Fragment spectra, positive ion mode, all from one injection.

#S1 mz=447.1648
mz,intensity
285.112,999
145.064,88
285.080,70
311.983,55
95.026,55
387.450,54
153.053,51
Not annotated. Retention 12.0 min.

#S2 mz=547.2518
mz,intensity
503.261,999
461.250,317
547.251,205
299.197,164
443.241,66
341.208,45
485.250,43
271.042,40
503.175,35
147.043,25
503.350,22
Likely formula C27H40O10 ([M+Na]+, ion C27H40NaO10+). Estimated probability 0.98. Retention 12.0 min.
Annotated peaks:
  m/z 299.197 C18H28NaO2+
  m/z 341.208 C20H30NaO3+
  m/z 443.241 C26H35O6+
  m/z 461.250 C24H38NaO7+
  m/z 485.250 C26H38NaO7+
  m/z 503.261 C26H40NaO8+
  m/z 547.251 C27H40NaO10+ (precursor)

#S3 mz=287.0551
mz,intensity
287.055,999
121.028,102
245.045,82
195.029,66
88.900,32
Ion formula C15H11O6+; adduct and structure open. Estimated probability 0.99. Retention 12.0 min.
Annotated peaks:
  m/z 121.028 C7H5O2+
  m/z 195.029 C9H7O5+
  m/z 245.045 C13H9O5+
  m/z 287.055 C15H11O6+ (precursor)

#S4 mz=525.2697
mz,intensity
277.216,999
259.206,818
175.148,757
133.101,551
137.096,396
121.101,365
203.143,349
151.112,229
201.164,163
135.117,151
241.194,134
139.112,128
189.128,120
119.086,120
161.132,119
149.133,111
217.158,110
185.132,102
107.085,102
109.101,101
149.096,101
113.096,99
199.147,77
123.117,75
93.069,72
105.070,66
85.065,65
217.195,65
Ion formula C27H41O10+; adduct and structure open. Estimated probability 0.92. Retention 12.0 min.
Annotated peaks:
  m/z 85.065 C5H9O+
  m/z 93.069 C7H9+
  m/z 105.070 C8H9+
  m/z 107.085 C8H11+
  m/z 109.101 C8H13+
  m/z 113.096 C7H13O+
  m/z 119.086 C9H11+
  m/z 121.101 C9H13+
  m/z 123.117 C9H15+
  m/z 133.101 C10H13+
  m/z 135.117 C10H15+
  m/z 137.096 C9H13O+
  m/z 139.112 C9H15O+
  m/z 149.096 C10H13O+
  m/z 151.112 C10H15O+
  m/z 161.132 C12H17+
  m/z 175.148 C13H19+
  m/z 185.132 C14H17+
  m/z 199.147 C15H19+
  m/z 201.164 C15H21+
  m/z 203.143 C14H19O+
  m/z 217.158 C15H21O+
  m/z 217.195 C16H25+
  m/z 241.194 C18H25+
  m/z 259.206 C18H27O+
  m/z 277.216 C18H29O2+

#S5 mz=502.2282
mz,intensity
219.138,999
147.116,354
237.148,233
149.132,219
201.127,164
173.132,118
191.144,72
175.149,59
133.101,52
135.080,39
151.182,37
Likely formula C23H32O11 ([M+NH4]+, ion C23H36NO11+). Estimated probability 0.98. Retention 11.9 min.
Annotated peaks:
  m/z 133.101 C10H13+
  m/z 147.116 C11H15+
  m/z 149.132 C11H17+
  m/z 173.132 C13H17+
  m/z 201.127 C14H17O+
  m/z 219.138 C14H19O2+
  m/z 237.148 C14H21O3+

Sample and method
Organism: Sorghum bicolor
Mass spectrometer: Orbitrap Fusion
Material: root
Strain: accession PI56
Method: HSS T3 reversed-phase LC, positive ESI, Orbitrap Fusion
Project: Sorghum Root Metabolomics
Keywords: Sorghum, root, plant
